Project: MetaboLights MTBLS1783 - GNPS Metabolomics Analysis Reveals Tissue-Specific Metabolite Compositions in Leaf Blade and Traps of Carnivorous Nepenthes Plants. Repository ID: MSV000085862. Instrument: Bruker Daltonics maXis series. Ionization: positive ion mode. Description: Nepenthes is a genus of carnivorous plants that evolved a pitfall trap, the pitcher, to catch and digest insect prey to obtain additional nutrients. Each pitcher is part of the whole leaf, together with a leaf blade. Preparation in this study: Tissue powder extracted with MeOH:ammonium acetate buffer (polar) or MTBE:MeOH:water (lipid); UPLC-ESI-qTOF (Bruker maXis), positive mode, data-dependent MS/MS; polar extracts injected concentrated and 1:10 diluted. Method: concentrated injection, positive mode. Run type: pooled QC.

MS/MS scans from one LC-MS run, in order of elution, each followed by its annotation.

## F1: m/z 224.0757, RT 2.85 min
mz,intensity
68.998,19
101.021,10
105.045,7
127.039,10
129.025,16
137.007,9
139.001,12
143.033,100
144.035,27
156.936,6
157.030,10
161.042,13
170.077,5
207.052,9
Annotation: Ion formula C7H14NO7+; adduct and structure open. Estimated probability 0.94.
Annotated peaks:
- 127.039: C6H7O3+ (loss of CH7NO4)
- 137.007: C3H5O6+ (loss of C4H9NO)
- 143.033: C6H7O4+ (loss of CH7NO3)
Structure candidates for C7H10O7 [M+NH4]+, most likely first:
- 3-Hydroxy-3-(methoxycarbonyl)pentanedioic acid, COC(=O)C(O)(CC(=O)O)CC(=O)O, p=0.16
- something else, p=0.84

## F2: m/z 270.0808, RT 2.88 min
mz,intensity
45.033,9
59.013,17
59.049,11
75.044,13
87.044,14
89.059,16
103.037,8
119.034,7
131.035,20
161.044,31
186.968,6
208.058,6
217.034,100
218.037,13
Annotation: Likely formula C8H12O9 ([M+NH4]+, ion C8H16NO9+). Estimated probability 0.90.
Annotated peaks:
- 45.033: C2H5O+
- 59.013: C2H3O2+
- 59.049: C3H7O+
- 75.044: C3H7O2+
- 87.044: C4H7O2+
- 89.059: C4H9O2+
- 119.034: C4H7O4+
- 161.044: C6H9O5+
- 217.034: C8H9O7+ (loss of 2 H2O + NH3)

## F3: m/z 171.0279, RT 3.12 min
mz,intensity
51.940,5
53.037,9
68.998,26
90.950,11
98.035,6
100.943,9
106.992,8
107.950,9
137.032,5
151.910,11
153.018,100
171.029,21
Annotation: Likely formula C7H6O5 ([M+H]+, ion C7H7O5+). Estimated probability 0.97.
Annotated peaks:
- 68.998: C3HO2+
- 153.018: C7H5O4+ (loss of H2O)
- 171.029: precursor
Structure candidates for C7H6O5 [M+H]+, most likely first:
- Phloroglucinol carboxylic acid, O=C(O)c1c(O)cc(O)cc1O, p=0.35
- Gallic acid, O=C(O)c1cc(O)c(O)c(O)c1, p=0.05
- something else, p=0.60

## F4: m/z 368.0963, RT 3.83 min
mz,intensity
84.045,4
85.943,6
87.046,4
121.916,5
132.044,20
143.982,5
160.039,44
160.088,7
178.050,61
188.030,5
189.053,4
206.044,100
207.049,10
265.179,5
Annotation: Likely formula C16H17NO9 ([M+H]+, ion C16H18NO9+). Estimated probability 0.95.
Annotated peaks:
- 84.045: C4H6NO+
- 132.044: C8H6NO+
- 160.039: C9H6NO2+
- 178.050: C9H8NO3+
- 189.053: C11H9O3+
- 206.044: C10H8NO4+
Structure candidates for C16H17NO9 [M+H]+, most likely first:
- Xanthurenate-8-O-glucoside, O=C(O)c1cc(O)c2cccc(OC3OC(CO)C(O)C(O)C3O)c2n1, p=0.16
- something else, p=0.84

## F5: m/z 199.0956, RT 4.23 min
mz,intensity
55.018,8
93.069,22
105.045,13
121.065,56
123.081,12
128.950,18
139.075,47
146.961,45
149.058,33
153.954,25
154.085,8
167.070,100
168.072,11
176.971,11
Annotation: Likely formula C10H14O4 ([M+H]+, ion C10H15O4+). Estimated probability 0.93.
Annotated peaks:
- 55.018: C3H3O+
- 93.069: C7H9+
- 121.065: C8H9O+ (loss of C2H6O3)
- 123.081: C8H11O+ (loss of C2H4O3)
- 139.075: C8H11O2+ (loss of C2H4O2)
- 149.058: C9H9O2+ (loss of CH6O2)
- 167.070: C9H11O3+ (loss of CH4O)

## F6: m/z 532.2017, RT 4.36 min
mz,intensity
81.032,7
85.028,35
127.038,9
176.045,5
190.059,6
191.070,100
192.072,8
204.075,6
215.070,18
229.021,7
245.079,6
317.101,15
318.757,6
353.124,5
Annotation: Likely formula C23H30O13 ([M+NH4]+, ion C23H34NO13+). Estimated probability 0.91.
Annotated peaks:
- 85.028: C4H5O2+
- 191.070: C11H11O3+
- 215.070: C13H11O3+

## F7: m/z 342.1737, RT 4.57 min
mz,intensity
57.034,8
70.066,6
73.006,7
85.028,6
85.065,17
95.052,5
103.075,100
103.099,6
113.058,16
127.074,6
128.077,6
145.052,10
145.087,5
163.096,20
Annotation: Likely formula C13H24O9 ([M+NH4]+, ion C13H28NO9+). Class: Fatty Acyls. Estimated probability 0.95.
Annotated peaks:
- 57.034: C3H5O+
- 85.028: C4H5O2+
- 85.065: C5H9O+
- 103.075: C5H11O2+
- 127.074: C7H11O2+
- 163.096: C7H15O4+

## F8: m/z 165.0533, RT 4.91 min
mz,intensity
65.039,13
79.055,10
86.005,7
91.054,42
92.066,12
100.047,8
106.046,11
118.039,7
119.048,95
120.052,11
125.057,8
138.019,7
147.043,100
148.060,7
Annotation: Ion formula C9H9O3+; adduct and structure open. Class: Cinnamic acids and derivatives. Estimated probability 1.00.
Annotated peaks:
- 65.039: C5H5+
- 91.054: C7H7+ (loss of C2H2O3)
- 119.048: C8H7O+ (loss of CH2O2)
- 147.043: C9H7O2+ (loss of H2O)

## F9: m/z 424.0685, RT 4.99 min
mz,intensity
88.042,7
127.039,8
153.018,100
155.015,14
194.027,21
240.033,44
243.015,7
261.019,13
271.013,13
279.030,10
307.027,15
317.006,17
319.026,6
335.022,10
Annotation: Likely formula C18H17NO9S ([M+H]+, ion C18H18NO9S+). Estimated probability 0.92.
Annotated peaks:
- 127.039: C6H7O3+
- 153.018: C7H5O4+
- 155.015: C7H7O2S+
- 194.027: C9H8NO2S+
- 240.033: C10H10NO4S+
- 307.027: C14H11O6S+
- 319.026: C15H11O6S+
- 335.022: C15H11O7S+ (loss of C3H7NO2)
Structure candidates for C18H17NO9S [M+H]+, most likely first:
- NC(CSc1c(C2Oc3cc(O)cc(O)c3C(=O)C2O)ccc(O)c1O)C(=O)O (in silico), p=0.11
- NC(CSc1cc(C2Oc3cc(O)cc(O)c3C(=O)C2O)cc(O)c1O)C(=O)O (in silico), p=0.03
- something else, p=0.86

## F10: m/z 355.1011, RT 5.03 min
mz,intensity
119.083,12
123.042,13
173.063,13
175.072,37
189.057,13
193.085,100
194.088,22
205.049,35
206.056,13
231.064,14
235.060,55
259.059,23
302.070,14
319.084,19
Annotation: Likely formula C16H18O9 ([M+H]+, ion C16H19O9+). Estimated probability 0.94.
Annotated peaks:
- 193.085: C11H13O3+
- 205.049: C11H9O4+
- 206.056: C11H10O4+•
- 231.064: C13H11O4+
- 235.060: C12H11O5+
- 259.059: C14H11O5+ (loss of C2H8O4)
Structure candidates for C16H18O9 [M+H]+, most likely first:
- Biflorin, Cc1cc(=O)c2c(O)c(C3OC(CO)C(O)C(O)C3O)c(O)cc2o1, p=0.47
- Cc1cc(=O)oc2cc(O)c(C3OC(CO)C(O)C(O)C3O)c(O)c12 (in silico), p=0.05
- COc1ccc2c(O)c(C3OC(CO)C(O)C(O)C3O)c(=O)oc2c1, p=0.04
- Isobiflorin, Cc1cc(=O)c2c(O)cc(O)c(C3OC(CO)C(O)C(O)C3O)c2o1, p=0.04
- something else, p=0.40

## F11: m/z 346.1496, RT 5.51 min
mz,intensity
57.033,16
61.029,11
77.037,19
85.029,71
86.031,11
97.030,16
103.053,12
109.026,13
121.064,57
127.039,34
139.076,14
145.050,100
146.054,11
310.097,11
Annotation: Likely formula C15H20O8 ([M+NH4]+, ion C15H24NO8+). Estimated probability 0.95.
Annotated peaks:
- 57.033: C3H5O+
- 61.029: C2H5O2+
- 85.029: C4H5O2+
- 103.053: C8H7+
- 121.064: C8H9O+
- 127.039: C6H7O3+
- 139.076: C8H11O2+
- 145.050: C6H9O4+
Structure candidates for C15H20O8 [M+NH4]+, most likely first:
- 3-phenyllactyl-glucose, O=C(OC1OC(CO)C(O)C(O)C1O)C(O)Cc1ccccc1, p=0.14
- O=C(O)C(Cc1ccccc1)OC1OC(CO)C(O)C(O)C1O (in silico), p=0.06
- O=C(O)C(COC1OC(CO)C(O)C(O)C1O)c1ccccc1, p=0.03
- something else, p=0.77

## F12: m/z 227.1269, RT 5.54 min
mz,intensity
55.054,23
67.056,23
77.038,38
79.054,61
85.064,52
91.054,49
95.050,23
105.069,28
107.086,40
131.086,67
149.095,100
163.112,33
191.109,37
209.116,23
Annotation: Likely formula C12H18O4 ([M+H]+, ion C12H19O4+). Class: Fatty Acyls. Estimated probability 0.93.
Annotated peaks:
- 55.054: C4H7+
- 77.038: C6H5+
- 79.054: C6H7+
- 85.064: C5H9O+
- 91.054: C7H7+
- 95.050: C6H7O+
- 105.069: C8H9+
- 107.086: C8H11+
- 131.086: C10H11+ (loss of C2H8O4)
- 149.095: C10H13O+ (loss of C2H6O3)
- 163.112: C11H15O+ (loss of CH2O2 + H2O)
- 209.116: C12H17O3+ (loss of H2O)
Structure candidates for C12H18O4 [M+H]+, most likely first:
- 12-hydroxyjasmonic acid, O=C(O)CC1CCC(=O)C1CC=CCCO, p=0.44
- 4'-hydroxyjasmonic acid, CC(O)C=CCC1C(=O)CCC1CC(=O)O, p=0.08
- 8-hydroxyjasmonic acid, CCC=CC(O)C1C(=O)CCC1CC(=O)O, p=0.04
- something else, p=0.44

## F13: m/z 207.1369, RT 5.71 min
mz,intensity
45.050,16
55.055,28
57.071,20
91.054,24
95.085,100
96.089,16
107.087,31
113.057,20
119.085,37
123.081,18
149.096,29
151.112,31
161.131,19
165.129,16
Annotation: Ion formula C13H19O2+; adduct and structure open. Estimated probability 0.99.
Annotated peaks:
- 55.055: C4H7+
- 57.071: C4H9+
- 91.054: C7H7+
- 95.085: C7H11+
- 119.085: C9H11+ (loss of C4H8O2)
- 149.096: C10H13O+ (loss of C3H6O)
- 151.112: C10H15O+ (loss of C3H4O)
- 161.131: C12H17+ (loss of CH2O2)

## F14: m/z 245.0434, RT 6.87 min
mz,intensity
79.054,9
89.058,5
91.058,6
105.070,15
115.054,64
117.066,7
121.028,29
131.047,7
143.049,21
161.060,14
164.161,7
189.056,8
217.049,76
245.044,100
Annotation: Ion formula C13H9O5+; adduct and structure open. Possibly formed in the source. Estimated probability 1.00.
Annotated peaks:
- 115.054: C9H7+
- 121.028: C7H5O2+
- 143.049: C10H7O+
- 161.060: C10H9O2+ (loss of C3O3)
- 217.049: C12H9O4+ (loss of CO)
- 245.044: precursor

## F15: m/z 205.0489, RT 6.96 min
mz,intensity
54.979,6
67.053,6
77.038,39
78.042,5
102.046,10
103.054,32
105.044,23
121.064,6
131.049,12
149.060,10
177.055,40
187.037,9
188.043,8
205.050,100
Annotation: Ion formula C11H9O4+; adduct and structure open. Estimated probability 0.99.
Annotated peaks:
- 77.038: C6H5+
- 102.046: C8H6+•
- 103.054: C8H7+
- 131.049: C9H7O+ (loss of C2H2O3)
- 149.060: C9H9O2+ (loss of C2O2)
- 177.055: C10H9O3+ (loss of CO)
- 205.050: precursor

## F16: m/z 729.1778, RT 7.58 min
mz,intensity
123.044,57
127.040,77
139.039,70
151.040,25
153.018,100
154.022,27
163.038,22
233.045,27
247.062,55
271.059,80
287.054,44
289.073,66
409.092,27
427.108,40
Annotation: Likely formula C38H32O15 ([M+H]+, ion C38H33O15+). Estimated probability 0.95.
Annotated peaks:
- 123.044: C7H7O2+
- 139.039: C7H7O3+
- 153.018: C7H5O4+
- 163.038: C9H7O3+
- 233.045: C12H9O5+
- 271.059: C15H11O5+
- 287.054: C15H11O6+
- 409.092: C22H17O8+

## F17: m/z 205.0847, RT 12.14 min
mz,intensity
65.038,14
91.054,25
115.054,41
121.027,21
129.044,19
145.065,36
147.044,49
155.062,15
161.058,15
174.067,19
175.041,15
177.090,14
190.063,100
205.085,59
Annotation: Likely formula C12H12O3 ([M+H]+, ion C12H13O3+). Estimated probability 0.94.
Annotated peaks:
- 65.038: C5H5+
- 91.054: C7H7+
- 115.054: C9H7+ (loss of C3H6O3)
- 121.027: C7H5O2+ (loss of C5H8O)
- 145.065: C10H9O+ (loss of C2H4O2)
- 147.044: C9H7O2+ (loss of C3H6O)
- 174.067: C11H10O2+•
- 177.090: C11H13O2+ (loss of CO)
- 190.063: C11H10O3+•
- 205.085: precursor
Structure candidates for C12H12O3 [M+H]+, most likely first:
- 6,8-dimethoxynaphthalen-1-ol, COc1cc(OC)c2c(O)cccc2c1, p=0.19
- something else, p=0.81

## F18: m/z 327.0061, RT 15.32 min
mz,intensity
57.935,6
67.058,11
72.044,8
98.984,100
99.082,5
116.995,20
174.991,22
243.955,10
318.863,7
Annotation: Ion formula C9H19Cl3O4P+; adduct and structure open. Estimated probability 0.97.

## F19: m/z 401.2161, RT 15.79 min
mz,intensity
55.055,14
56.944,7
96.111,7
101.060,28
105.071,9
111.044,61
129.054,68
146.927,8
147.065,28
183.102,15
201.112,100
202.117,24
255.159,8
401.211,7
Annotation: Ion formula C20H33O8+; adduct and structure open. Estimated probability 1.00.
Annotated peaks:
- 55.055: C4H7+
- 101.060: C5H9O2+
- 111.044: C6H7O2+
- 129.054: C6H9O3+
- 147.065: C6H11O4+
- 183.102: C10H15O3+
- 201.112: C10H17O4+
- 255.159: C14H23O4+

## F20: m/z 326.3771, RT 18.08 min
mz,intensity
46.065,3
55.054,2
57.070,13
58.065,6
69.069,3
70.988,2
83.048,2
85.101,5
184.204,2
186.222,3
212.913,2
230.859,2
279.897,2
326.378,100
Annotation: Ion formula C22H48N+; adduct and structure open. Class: Organonitrogen compounds. Estimated probability 0.92.
Annotated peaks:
- 46.065: C2H8N+
- 55.054: C4H7+
- 57.070: C4H9+
- 58.065: C3H8N+
- 69.069: C5H9+
- 85.101: C6H13+
- 326.378: precursor

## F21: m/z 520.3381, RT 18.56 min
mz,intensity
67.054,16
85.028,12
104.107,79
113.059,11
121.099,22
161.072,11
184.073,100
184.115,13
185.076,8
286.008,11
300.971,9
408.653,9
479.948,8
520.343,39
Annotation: [M+H]+ of LPC 18:2, C26H50NO7P (rule-based lipid annotation).
Annotated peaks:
- 67.054: C5H7+
- 85.028: C4H5O2+
- 104.107: C5H14NO+
- 113.059: C6H9O2+
- 184.073: C5H15NO4P+
- 520.343: precursor

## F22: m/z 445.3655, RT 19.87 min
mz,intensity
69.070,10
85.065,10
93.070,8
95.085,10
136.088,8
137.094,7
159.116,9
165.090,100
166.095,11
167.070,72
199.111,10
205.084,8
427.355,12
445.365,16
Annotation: Ion formula C29H49O3+; adduct and structure open. Estimated probability 0.94.
Annotated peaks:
- 69.070: C5H9+
- 85.065: C5H9O+
- 93.070: C7H9+
- 95.085: C7H11+
- 159.116: C12H15+
- 165.090: C10H13O2+
- 167.070: C9H11O3+
- 199.111: C14H15O+
- 427.355: C29H47O2+ (loss of H2O)
- 445.365: precursor
Structure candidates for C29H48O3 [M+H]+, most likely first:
- CC(=CC(=O)c1c(C)c(O)c(C)c(C)c1O)CCCC(C)CCCC(C)CCCC(C)C, p=0.07
- Cc1c(C)c2c(c(C)c1O)CC(=O)C(C)(CCCC(C)CCCC(C)CCCC(C)C)O2, p=0.05
- Cc1c(C)c2c(c(C=O)c1O)CCC(C)(CCCC(C)CCCC(C)CCCC(C)C)O2, p=0.04
- CC(=CCC1=C(C)C(=O)C2(C)OC2(C)C1=O)CCCC(C)CCCC(C)CCCC(C)C, p=0.04
- something else, p=0.80

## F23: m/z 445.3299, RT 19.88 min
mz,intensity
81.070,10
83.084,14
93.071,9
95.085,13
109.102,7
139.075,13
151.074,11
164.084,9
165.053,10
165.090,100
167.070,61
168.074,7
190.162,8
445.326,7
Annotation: Ion formula C28H45O4+; adduct and structure open. Estimated probability 0.94.
Annotated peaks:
- 81.070: C6H9+
- 95.085: C7H11+
- 109.102: C8H13+
- 139.075: C8H11O2+
- 151.074: C9H11O2+
- 165.090: C10H13O2+
- 167.070: C9H11O3+
- 445.326: precursor

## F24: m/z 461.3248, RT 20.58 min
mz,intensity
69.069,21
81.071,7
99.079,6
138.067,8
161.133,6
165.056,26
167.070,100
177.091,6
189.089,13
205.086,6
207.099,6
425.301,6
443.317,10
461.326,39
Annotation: Ion formula C28H45O5+; adduct and structure open. Estimated probability 0.97.
Annotated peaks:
- 69.069: C5H9+
- 99.079: C6H11O+
- 167.070: C9H11O3+
- 177.091: C11H13O2+
- 205.086: C12H13O3+
- 461.326: precursor

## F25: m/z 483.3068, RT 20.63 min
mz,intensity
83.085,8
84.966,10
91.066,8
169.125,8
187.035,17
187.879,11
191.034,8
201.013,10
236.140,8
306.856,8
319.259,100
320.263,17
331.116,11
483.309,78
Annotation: Ion formula C28H44NaO5+; adduct and structure open. Another ion of the same compound would help confirm this. Estimated probability 0.95.
Annotated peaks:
- 83.085: C6H11+
- 187.035: C9H8NaO3+
- 191.034: C10H7O4+
- 319.259: C19H36NaO2+
- 483.309: precursor

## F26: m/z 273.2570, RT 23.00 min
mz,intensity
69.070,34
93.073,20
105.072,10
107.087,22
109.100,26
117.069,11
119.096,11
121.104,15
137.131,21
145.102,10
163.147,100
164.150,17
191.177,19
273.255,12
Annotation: Ion formula C20H33+; adduct and structure open. Estimated probability 0.98.
Annotated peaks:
- 69.070: C5H9+
- 117.069: C9H9+
- 137.131: C10H17+
- 145.102: C11H13+
- 163.147: C12H19+
- 273.255: precursor
Structure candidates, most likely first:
- Sandaracopimaradiene, C=CC1(C)C=C2CCC3C(C)(C)CCCC3(C)C2CC1 as [M+H]+, p=0.07
- Sclareol, C=CC(C)(O)CCC1C(C)(O)CCC2C(C)(C)CCCC21C as [M+H-2H2O]+, p=0.04
- something else, p=0.89

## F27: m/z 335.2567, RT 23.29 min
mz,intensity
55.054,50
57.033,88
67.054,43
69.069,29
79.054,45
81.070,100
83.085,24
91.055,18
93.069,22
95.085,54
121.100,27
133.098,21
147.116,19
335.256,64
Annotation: Ion formula C21H35O3+; adduct and structure open. Estimated probability 0.99.
Annotated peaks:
- 55.054: C4H7+
- 57.033: C3H5O+
- 67.054: C5H7+
- 69.069: C5H9+
- 79.054: C6H7+
- 81.070: C6H9+
- 83.085: C6H11+
- 93.069: C7H9+
- 95.085: C7H11+
- 121.100: C9H13+
- 147.116: C11H15+
- 335.256: precursor

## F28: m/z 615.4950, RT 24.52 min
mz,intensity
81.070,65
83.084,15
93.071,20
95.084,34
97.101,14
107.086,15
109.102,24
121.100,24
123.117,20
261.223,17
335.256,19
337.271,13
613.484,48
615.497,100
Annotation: Likely formula C39H66O5 ([M+H]+, ion C39H67O5+). Estimated probability 0.91.
Annotated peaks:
- 81.070: C6H9+
- 93.071: C7H9+
- 97.101: C7H13+
- 109.102: C8H13+
- 121.100: C9H13+
- 123.117: C9H15+
- 335.256: C21H35O3+
- 615.497: precursor

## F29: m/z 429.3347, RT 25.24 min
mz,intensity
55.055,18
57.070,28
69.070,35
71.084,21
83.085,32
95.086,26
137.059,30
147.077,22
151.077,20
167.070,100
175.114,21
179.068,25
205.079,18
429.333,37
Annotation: Ion formula C28H45O3+; adduct and structure open. Estimated probability 0.97.
Annotated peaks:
- 57.070: C4H9+
- 69.070: C5H9+
- 71.084: C5H11+
- 83.085: C6H11+
- 95.086: C7H11+
- 137.059: C8H9O2+
- 167.070: C9H11O3+
- 429.333: precursor

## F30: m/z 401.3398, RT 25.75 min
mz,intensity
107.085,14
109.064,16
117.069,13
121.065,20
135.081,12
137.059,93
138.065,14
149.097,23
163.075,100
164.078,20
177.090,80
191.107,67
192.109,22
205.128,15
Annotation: Ion formula C27H45O2+; adduct and structure open. Estimated probability 0.99.
Annotated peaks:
- 107.085: C8H11+
- 109.064: C7H9O+
- 117.069: C9H9+
- 121.065: C8H9O+
- 137.059: C8H9O2+
- 163.075: C10H11O2+
- 177.090: C11H13O2+
- 191.107: C12H15O2+
